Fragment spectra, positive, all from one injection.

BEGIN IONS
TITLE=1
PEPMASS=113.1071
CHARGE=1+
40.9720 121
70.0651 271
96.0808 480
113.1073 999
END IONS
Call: The ion is C6H13N2+. Estimated probability 1.00. RT 1192 s. Collision energy 50.
Fragment ions: 113.1073 = C6H13N2+ precursor; 96.0808 = C6H10N+ (NH3 lost); 70.0651 = C4H8N+ (C2H5N lost)

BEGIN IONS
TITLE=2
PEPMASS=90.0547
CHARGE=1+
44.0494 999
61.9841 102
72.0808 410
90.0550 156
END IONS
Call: The ion is C3H8NO2+. Estimated probability 1.00. RT 1191 s. Collision energy 50.
Fragment ions: 90.0550 = C3H8NO2+ precursor; 44.0494 = C2H6N+ (CH2O2 lost)

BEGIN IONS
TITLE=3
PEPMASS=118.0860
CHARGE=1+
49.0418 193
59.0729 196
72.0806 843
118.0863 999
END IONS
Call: The ion is C5H12NO2+. Class: Carboxylic acids and derivatives. Estimated probability 0.99. RT 1190 s. Collision energy 50.
Fragment ions: 118.0863 = C5H12NO2+ precursor; 72.0806 = C4H10N+ (CH2O2 lost)

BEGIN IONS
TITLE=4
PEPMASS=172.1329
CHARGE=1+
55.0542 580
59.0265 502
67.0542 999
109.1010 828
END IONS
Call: The ion is C9H18NO2+. Estimated probability 1.00. RT 1189 s. Collision energy 50.
Fragment ions: 109.1010 = C8H13+ (CH5NO2 lost); 67.0542 = C5H7+ (C4H11NO2 lost); 55.0542 = C4H7+ (C5H11NO2 lost)

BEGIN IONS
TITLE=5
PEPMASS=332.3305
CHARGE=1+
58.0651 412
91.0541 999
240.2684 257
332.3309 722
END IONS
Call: Benzyl-dimethyl-tetradecylammonium, CCCCCCCCCCCCCC[N+](C)(C)Cc1ccccc1 or a close isomer (C23H42N, [M]+). Class: Benzene and substituted derivatives. Estimated probability 0.97. RT 1191 s. Collision energy 50.
Ranked candidates for C23H42N [M]+: Benzyl-dimethyl-tetradecylammonium, CCCCCCCCCCCCCC[N+](C)(C)Cc1ccccc1 0.97; something else 0.03
Fragment ions: 332.3309 = C23H42N+ precursor; 240.2684 = C16H34N+ (C7H8 lost); 91.0541 = C7H7+; 58.0651 = C3H8N+

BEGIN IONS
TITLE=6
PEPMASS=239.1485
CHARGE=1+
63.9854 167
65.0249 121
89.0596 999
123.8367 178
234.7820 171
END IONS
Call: The ion is C10H23O6+. Estimated probability 0.93. RT 1191 s. Collision energy 50.
Ranked candidates for C10H22O6 [M+H]+: pentaethylene glycol, OCCOCCOCCOCCOCCO 0.31; something else 0.69
Fragment ions: 89.0596 = C4H9O2+ (C6H14O4 lost)

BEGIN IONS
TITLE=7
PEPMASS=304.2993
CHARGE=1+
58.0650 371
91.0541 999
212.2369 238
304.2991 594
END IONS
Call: Benzododecinium, CCCCCCCCCCCC[N+](C)(C)Cc1ccccc1 or a close isomer (C21H38N, [M]+). Class: Benzene and substituted derivatives. Estimated probability 0.97. RT 1191 s. Collision energy 50.
Ranked candidates for C21H38N [M]+: Benzododecinium, CCCCCCCCCCCC[N+](C)(C)Cc1ccccc1 0.97; something else 0.03
Fragment ions: 304.2991 = C21H38N+ precursor; 212.2369 = C14H30N+ (C7H8 lost); 91.0541 = C7H7+; 58.0650 = C3H8N+

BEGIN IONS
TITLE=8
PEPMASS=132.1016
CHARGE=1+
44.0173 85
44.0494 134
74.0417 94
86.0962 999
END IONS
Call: C6H14NO2+; most likely C6H13NO2 as [M+H]+. No structure assigned. Class: Carboxylic acids and derivatives. Estimated probability 0.90. RT 1190 s. Collision energy 50.
Ranked candidates for C6H13NO2 [M+H]+: Leucine, CC(C)CC(N)C(=O)O 0.26; something else 0.74
Fragment ions: 86.0962 = C5H12N+ (CH2O2 lost); 44.0494 = C2H6N+ (C4H8O2 lost)

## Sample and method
Mass spectrometer: Thermo Orbitrap Exploris 240
Sample: run type: blank
Dataset: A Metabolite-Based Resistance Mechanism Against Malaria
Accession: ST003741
